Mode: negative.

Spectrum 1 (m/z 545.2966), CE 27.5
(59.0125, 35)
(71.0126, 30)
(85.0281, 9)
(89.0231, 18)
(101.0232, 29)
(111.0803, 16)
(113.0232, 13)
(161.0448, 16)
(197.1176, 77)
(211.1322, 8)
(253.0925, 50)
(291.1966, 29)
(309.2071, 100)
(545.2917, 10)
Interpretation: Ion formula C27H45O11-; adduct and structure open. Estimated probability 0.96.
Peak formulas, by exact mass: 161.0448 C6H9O5- | 197.1176 C11H17O3- | 253.0925 C9H17O8- | 291.1966 C18H27O3- | 309.2071 C18H29O4- | 545.2917 precursor

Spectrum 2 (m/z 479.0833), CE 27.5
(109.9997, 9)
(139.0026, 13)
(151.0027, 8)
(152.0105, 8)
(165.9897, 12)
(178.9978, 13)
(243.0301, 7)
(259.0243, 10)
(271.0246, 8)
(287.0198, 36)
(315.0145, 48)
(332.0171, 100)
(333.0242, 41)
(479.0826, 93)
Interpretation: Ion C21H19O13-, likely [M-H]- of C21H20O13; structure open. Likely class: Flavonoids. Estimated probability 0.99.
Peak formulas, by exact mass: 243.0301 C13H7O5- | 259.0243 C13H7O6- | 332.0171 C15H8O9-• | 333.0242 C15H9O9- | 479.0826 precursor

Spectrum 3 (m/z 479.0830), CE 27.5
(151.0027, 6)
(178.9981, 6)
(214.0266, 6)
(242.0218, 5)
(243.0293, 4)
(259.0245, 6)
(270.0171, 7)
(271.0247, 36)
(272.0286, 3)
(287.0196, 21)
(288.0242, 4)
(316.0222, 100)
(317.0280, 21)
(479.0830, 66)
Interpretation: Neutral formula C21H20O13 ([M-H]-); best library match Myricetin-3-O-galactoside, SMILES c1(O)c(O)cc(-c2oc3cc(O)cc(O)c3c(=O)c2OC2OC(CO)C(O)C(O)C2O)cc1O. Stereochemistry is not determined.
Peak formulas, by exact mass: 243.0293 C13H7O5- | 259.0245 C13H7O6- | 316.0222 C15H8O8-• | 479.0830 precursor

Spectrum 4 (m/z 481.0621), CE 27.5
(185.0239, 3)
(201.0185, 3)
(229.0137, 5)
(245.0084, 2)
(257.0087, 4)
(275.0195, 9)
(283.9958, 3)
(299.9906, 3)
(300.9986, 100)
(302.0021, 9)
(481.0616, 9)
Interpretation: Ion C20H17O14-, likely [M-H]- of C20H18O14; structure open. Estimated probability 1.00.
Peak formulas, by exact mass: 275.0195 C13H7O7- | 481.0616 precursor

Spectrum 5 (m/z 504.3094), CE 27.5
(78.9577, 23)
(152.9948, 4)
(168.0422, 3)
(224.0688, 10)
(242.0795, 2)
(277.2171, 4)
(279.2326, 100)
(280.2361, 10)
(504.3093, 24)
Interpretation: Ion C25H47NO7P-, likely [M-H]- of C25H48NO7P; structure open. Estimated probability 0.99.
Structure candidates for C25H48NO7P [M-H]-, most likely first: CCCCCC=CCC=CCCCCCCCC(=O)OCC(O)COP(=O)(O)OCCN(C)C (in silico) 13% | CCCCCC=CCC=CCCCCCCCC(=O)OC(CO)COP(=O)(O)OCCN(C)C 13% | something else 74%
Peak formulas, by exact mass: 224.0688 C7H15NO5P- | 277.2171 C18H29O2- | 279.2326 C18H31O2- | 504.3093 precursor

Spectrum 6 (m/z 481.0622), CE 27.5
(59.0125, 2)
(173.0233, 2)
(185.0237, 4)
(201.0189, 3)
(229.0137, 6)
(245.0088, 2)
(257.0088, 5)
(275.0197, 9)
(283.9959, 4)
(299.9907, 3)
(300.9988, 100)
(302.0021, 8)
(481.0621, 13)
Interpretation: Ion C20H17O14-, likely [M-H]- of C20H18O14; structure open. Estimated probability 1.00.
Peak formulas, by exact mass: 275.0197 C13H7O7- | 481.0621 precursor

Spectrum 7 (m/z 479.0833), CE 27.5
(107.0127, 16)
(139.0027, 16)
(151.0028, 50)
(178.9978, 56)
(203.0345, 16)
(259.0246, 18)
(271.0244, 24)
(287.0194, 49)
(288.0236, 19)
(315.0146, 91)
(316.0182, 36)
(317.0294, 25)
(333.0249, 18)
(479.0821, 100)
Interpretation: Ion C21H19O13-, likely [M-H]- of C21H20O13; structure open. Estimated probability 0.98.
Peak formulas, by exact mass: 203.0345 C11H7O4- | 259.0246 C13H7O6- | 317.0294 C15H9O8- | 333.0249 C15H9O9- | 479.0821 precursor

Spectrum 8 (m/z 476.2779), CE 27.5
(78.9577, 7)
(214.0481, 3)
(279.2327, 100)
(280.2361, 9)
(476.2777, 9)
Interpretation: [M-H]- of LPE 18:2, C23H44NO7P (rule-based lipid annotation).
Peak formulas, by exact mass: 279.2327 C18H31O2- | 476.2777 precursor

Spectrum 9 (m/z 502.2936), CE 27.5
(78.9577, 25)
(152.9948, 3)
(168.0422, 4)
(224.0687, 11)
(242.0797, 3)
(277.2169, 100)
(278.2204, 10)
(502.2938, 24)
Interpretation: Ion C25H45NO7P-, likely [M-H]- of C25H46NO7P; structure open. Estimated probability 0.99.
Structure candidates for C25H46NO7P [M-H]-, most likely first: CCC=CCC=CCC=CCCCCCCCC(=O)OCC(O)COP(=O)(O)OCCN(C)C 43% | something else 57%
Peak formulas, by exact mass: 224.0687 C7H15NO5P- | 277.2169 C18H29O2- | 502.2938 precursor

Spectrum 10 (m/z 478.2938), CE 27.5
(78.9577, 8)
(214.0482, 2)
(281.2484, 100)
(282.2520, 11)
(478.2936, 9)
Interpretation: lysophosphatidylethanolamine; LPE 18:1; C23H46NO7P; [M-H]-.
Peak formulas, by exact mass: 281.2484 C18H33O2- | 478.2936 precursor

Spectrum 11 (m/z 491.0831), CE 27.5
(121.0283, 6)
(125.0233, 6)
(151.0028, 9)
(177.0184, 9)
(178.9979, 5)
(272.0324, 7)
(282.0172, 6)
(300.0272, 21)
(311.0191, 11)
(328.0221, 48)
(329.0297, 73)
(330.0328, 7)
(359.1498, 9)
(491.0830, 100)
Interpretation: Ion C22H19O13-, likely [M-H]- of C22H20O13; structure open. Estimated probability 1.00.
Peak formulas, by exact mass: 177.0184 C9H5O4- | 300.0272 C15H8O7-• | 329.0297 C16H9O8- | 491.0830 precursor

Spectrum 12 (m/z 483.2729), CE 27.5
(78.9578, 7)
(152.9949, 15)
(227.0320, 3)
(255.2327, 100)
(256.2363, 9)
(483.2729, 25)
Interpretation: Lipid: LPG 16:0 (C22H45O9P, [M-H]-).
Peak formulas, by exact mass: 152.9949 C3H6O5P- | 255.2327 C16H31O2- | 483.2729 precursor

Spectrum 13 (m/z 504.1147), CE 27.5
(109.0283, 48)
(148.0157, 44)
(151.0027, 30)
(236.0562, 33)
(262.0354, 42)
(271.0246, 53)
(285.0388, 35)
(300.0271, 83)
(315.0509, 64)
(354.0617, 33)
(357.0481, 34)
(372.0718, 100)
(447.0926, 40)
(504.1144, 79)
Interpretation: Ion C23H22NO12-, likely [M-H]- of C23H23NO12; structure open. Estimated probability 0.98.
Peak formulas, by exact mass: 236.0562 C11H10NO5- | 262.0354 C12H8NO6- | 300.0271 C15H8O7-• | 315.0509 C16H11O7- | 354.0617 C18H12NO7- | 357.0481 C17H11NO8-• | 372.0718 C18H14NO8- | 447.0926 C21H19O11- (C2H3NO lost) | 504.1144 precursor

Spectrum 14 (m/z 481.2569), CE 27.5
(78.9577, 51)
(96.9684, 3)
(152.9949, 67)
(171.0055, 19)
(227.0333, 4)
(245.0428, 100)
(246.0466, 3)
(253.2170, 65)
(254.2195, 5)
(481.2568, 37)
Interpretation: [M-H]- of LPG 16:1, C22H43O9P (rule-based lipid annotation).
Peak formulas, by exact mass: 152.9949 C3H6O5P- | 171.0055 C3H8O6P- | 245.0428 C6H14O8P- | 253.2170 C16H29O2- | 481.2568 precursor

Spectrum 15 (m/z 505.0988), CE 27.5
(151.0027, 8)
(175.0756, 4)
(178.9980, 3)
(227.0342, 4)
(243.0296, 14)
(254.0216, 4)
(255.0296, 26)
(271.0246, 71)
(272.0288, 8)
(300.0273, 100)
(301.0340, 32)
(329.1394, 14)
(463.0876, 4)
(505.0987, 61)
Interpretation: [M-H]- of Quercetin-3-O-glucosyl-6''-acetate (C23H22O13); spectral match. Oc1cc(O)cc2oc(-c3ccc(O)c(O)c3)c(OC3OC(COC(C)=O)C(O)C(O)C3O)c(=O)c12 Stereochemistry is not determined.
Peak formulas, by exact mass: 227.0342 C13H7O4- | 243.0296 C13H7O5- | 300.0273 C15H8O7-• | 505.0987 precursor

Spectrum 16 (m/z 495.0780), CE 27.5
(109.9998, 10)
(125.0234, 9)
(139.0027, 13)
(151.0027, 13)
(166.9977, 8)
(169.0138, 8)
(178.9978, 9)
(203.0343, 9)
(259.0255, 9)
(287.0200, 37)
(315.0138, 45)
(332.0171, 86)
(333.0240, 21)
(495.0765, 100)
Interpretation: Ion C21H19O14-, likely [M-H]- of C21H20O14; structure open. Likely class: Flavonoids. Estimated probability 1.00.
Peak formulas, by exact mass: 169.0138 C7H5O5- | 203.0343 C11H7O4- | 259.0255 C13H7O6- | 332.0171 C15H8O9-• | 495.0765 precursor

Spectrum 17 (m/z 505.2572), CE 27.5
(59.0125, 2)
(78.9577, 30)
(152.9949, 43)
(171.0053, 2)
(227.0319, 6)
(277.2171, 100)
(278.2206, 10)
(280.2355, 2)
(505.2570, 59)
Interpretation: Lipid: LPG 18:3 (C24H43O9P, [M-H]-). The chain is known only by its carbons and double bonds.
Peak formulas, by exact mass: 152.9949 C3H6O5P- | 227.0319 C6H12O7P- | 277.2171 C18H29O2- | 505.2570 precursor

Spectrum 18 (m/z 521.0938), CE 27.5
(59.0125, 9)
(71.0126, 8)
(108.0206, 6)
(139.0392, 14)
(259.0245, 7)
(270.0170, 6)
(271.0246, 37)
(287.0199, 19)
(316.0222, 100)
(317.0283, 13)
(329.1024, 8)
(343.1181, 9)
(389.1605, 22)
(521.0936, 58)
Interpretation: Ion C23H21O14-, likely [M-H]- of C23H22O14; structure open. Likely class: Flavonoids. Estimated probability 0.95.
Structure candidates for C23H22O14 [M-H]-, most likely first: Myricetin 3-(6-acetylgalactoside), CC(=O)OCC1OC(Oc2c(-c3cc(O)c(O)c(O)c3)oc3cc(O)cc(O)c3c2=O)C(O)C(O)C1O 21% | something else 79%
Peak formulas, by exact mass: 139.0392 C7H7O3- | 259.0245 C13H7O6- | 316.0222 C15H8O8-• | 329.1024 C18H17O6- | 343.1181 C19H19O6- | 521.0936 precursor

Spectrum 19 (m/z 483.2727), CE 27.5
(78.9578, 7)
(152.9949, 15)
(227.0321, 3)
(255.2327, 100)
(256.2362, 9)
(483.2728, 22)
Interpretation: Level 3: LPG 16:0 | C22H45O9P | [M-H]-.
Peak formulas, by exact mass: 152.9949 C3H6O5P- | 255.2327 C16H31O2- | 483.2728 precursor

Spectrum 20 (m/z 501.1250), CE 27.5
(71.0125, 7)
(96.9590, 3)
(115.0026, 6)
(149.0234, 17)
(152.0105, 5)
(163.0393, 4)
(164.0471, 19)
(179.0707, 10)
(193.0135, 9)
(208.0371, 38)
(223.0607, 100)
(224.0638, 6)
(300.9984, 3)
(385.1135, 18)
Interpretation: Ion C21H25O14-, likely [M-H]- of C21H26O14; structure open. Estimated probability 0.97.
Peak formulas, by exact mass: 149.0234 C8H5O3- | 164.0471 C9H8O3-• | 179.0707 C10H11O3- | 193.0135 C9H5O5- | 208.0371 C10H8O5-• | 223.0607 C11H11O5- | 385.1135 C17H21O10-

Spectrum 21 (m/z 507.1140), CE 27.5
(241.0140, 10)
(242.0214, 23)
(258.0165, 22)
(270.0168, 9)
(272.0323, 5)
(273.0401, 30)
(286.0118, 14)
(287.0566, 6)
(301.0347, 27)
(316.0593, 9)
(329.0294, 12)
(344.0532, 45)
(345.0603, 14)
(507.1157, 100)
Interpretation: Ion C23H23O13-, likely [M-H]- of C23H24O13; structure open. Estimated probability 0.98.
Structure candidates for C23H24O13 [M-H]-, most likely first: Syringetin-3-O-glucoside, COc1cc(-c2oc3cc(O)cc(O)c3c(=O)c2OC2OC(CO)C(O)C(O)C2O)cc(OC)c1O 10% | something else 90%
Peak formulas, by exact mass: 272.0323 C14H8O6-• | 273.0401 C14H9O6- | 287.0566 C15H11O6- | 301.0347 C15H9O7- | 316.0593 C16H12O7-• | 329.0294 C16H9O8- | 344.0532 C17H12O8-• | 507.1157 precursor

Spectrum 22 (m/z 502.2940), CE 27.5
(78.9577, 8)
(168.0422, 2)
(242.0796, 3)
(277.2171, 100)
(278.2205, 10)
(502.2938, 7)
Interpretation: Ion C25H45NO7P-, likely [M-H]- of C25H46NO7P; structure open. Estimated probability 0.99.
Structure candidates for C25H46NO7P [M-H]-, most likely first: CCC=CCC=CCC=CCCCCCCCC(=O)OCC(O)COP(=O)(O)OCCN(C)C 43% | something else 57%
Peak formulas, by exact mass: 277.2171 C18H29O2- | 502.2938 precursor

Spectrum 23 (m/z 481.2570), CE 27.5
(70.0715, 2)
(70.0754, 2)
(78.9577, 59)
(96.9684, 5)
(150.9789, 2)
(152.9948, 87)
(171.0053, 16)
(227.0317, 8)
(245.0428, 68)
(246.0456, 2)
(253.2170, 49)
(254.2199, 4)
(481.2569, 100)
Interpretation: Fragments are those of a lysophosphatidylglycerol. Mass fits LPG 16:1, C22H43O9P, as [M-H]-. The chain is known only by its carbons and double bonds.
Peak formulas, by exact mass: 227.0317 C6H12O7P- | 245.0428 C6H14O8P- | 253.2170 C16H29O2- | 481.2569 precursor

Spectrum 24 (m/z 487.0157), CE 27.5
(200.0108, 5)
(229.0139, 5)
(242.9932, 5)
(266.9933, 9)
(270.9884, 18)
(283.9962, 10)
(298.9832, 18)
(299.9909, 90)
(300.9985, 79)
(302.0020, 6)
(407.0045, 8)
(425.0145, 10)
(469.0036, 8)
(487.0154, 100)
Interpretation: Ion C21H11O14-, likely [M-H]- of C21H12O14; structure open. Estimated probability 0.92.

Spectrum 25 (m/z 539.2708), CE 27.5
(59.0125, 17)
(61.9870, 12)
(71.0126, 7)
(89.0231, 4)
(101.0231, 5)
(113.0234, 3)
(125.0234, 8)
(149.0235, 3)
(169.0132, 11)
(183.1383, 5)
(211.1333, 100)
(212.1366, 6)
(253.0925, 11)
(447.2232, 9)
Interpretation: Ion formula C24H43O13-; adduct and structure open. Estimated probability 0.98.
Peak formulas, by exact mass: 183.1383 C11H19O2- | 211.1333 C12H19O3- | 253.0925 C9H17O8- | 447.2232 C21H35O10- (C3H8O3 lost)

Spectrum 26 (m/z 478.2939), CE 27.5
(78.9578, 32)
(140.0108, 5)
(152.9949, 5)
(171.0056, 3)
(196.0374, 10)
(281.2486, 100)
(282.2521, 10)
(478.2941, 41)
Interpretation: [M-H]- of LPE 18:1, C23H46NO7P (rule-based lipid annotation). Double-bond position and branching are not determined.
Peak formulas, by exact mass: 152.9949 C3H6O5P- | 196.0374 C5H11NO5P- | 281.2486 C18H33O2- | 478.2941 precursor

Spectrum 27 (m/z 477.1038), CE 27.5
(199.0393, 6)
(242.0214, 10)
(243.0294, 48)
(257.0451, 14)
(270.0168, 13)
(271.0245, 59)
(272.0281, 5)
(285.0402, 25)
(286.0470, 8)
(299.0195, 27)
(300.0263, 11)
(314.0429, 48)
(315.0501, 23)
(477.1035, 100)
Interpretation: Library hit: Isorhamnetin-3-O-glucoside; C22H22O12; [M-H]-; Oc1ccc(-c2oc3cc(O)cc(O)c3c(=O)c2OC2OC(CO)C(O)C(O)C2O)cc1OC. No standard was run, so an isomer is possible.
Peak formulas, by exact mass: 199.0393 C12H7O3- | 243.0294 C13H7O5- | 257.0451 C14H9O5- | 285.0402 C15H9O6- | 314.0429 C16H10O7-• | 315.0501 C16H11O7- | 477.1035 precursor

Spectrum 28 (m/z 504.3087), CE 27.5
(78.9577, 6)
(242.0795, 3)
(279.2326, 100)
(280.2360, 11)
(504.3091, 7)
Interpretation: Ion C25H47NO7P-, likely [M-H]- of C25H48NO7P; structure open. Likely class: Glycerophospholipids. Estimated probability 0.99.
Structure candidates for C25H48NO7P [M-H]-, most likely first: CCCCCC=CCC=CCCCCCCCC(=O)OCC(O)COP(=O)(O)OCCN(C)C (in silico) 13% | CCCCCC=CCC=CCCCCCCCC(=O)OC(CO)COP(=O)(O)OCCN(C)C 13% | something else 74%
Peak formulas, by exact mass: 279.2326 C18H31O2- | 504.3091 precursor

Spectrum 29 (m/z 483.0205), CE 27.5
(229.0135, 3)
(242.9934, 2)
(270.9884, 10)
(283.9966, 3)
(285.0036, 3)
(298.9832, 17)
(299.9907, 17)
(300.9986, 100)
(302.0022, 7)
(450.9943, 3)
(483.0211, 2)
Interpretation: Ion C22H11O13-, likely [M-H]- of C22H12O13; structure open. Estimated probability 1.00.

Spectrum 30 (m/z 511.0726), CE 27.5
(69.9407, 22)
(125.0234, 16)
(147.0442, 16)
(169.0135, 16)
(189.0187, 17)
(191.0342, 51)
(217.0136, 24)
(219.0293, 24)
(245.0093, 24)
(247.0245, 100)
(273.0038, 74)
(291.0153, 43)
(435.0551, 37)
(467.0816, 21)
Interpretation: Ion C21H19O15-, likely [M-H]- of C21H20O15; structure open. Estimated probability 0.97.
Peak formulas, by exact mass: 147.0442 C9H7O2- | 169.0135 C7H5O5- | 191.0342 C10H7O4- | 219.0293 C11H7O5- | 247.0245 C12H7O6- | 291.0153 C13H7O8- | 467.0816 C20H19O13- (CO2 lost)

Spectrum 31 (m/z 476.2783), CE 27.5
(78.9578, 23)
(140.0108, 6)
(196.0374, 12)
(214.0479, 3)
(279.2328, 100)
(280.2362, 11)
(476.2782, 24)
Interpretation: Lipid: LPE 18:2 (C23H44NO7P, [M-H]-).
Peak formulas, by exact mass: 196.0374 C5H11NO5P- | 279.2328 C18H31O2- | 476.2782 precursor

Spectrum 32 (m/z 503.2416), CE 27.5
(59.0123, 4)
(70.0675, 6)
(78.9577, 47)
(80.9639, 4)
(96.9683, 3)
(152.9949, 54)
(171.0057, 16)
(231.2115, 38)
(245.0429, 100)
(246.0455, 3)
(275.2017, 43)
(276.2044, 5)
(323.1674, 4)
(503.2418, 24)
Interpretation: Level 3: LPG 18:4 | C24H41O9P | [M-H]-.
Peak formulas, by exact mass: 152.9949 C3H6O5P- | 171.0057 C3H8O6P- | 231.2115 C17H27- | 245.0429 C6H14O8P- | 275.2017 C18H27O2- | 503.2418 precursor

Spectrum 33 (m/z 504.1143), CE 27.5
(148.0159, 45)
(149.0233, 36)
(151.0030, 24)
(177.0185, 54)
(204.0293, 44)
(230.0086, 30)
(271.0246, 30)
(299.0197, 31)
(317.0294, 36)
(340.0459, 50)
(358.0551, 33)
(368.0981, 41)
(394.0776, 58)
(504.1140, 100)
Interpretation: Ion C23H22NO12-, likely [M-H]- of C23H23NO12; structure open. Estimated probability 0.94.
Peak formulas, by exact mass: 177.0185 C9H5O4- | 317.0294 C15H9O8- | 340.0459 C17H10NO7- | 358.0551 C14H14O11-• | 368.0981 C16H18NO9- | 394.0776 C17H16NO10- | 504.1140 precursor
